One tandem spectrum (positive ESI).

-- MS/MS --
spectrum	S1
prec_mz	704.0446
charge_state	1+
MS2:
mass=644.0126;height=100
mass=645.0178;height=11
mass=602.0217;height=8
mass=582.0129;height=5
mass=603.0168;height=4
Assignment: Best formula C19H21ClF3N3O20 as [M+H]+; not identified further. Eluted at 0.1 min.
Fragment ions: m/z 644.0126 C18H18ClF3NO19+ (loss of CH4N2O)

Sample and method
Sample origin: Homo sapiens
MS platform: maXis
Preparation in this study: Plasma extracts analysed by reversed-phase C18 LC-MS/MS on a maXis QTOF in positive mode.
Method: C18 reversed phase, positive mode, maXis QTOF
Material: blood plasma
Study: ONR - Human-Plasma - QTOF
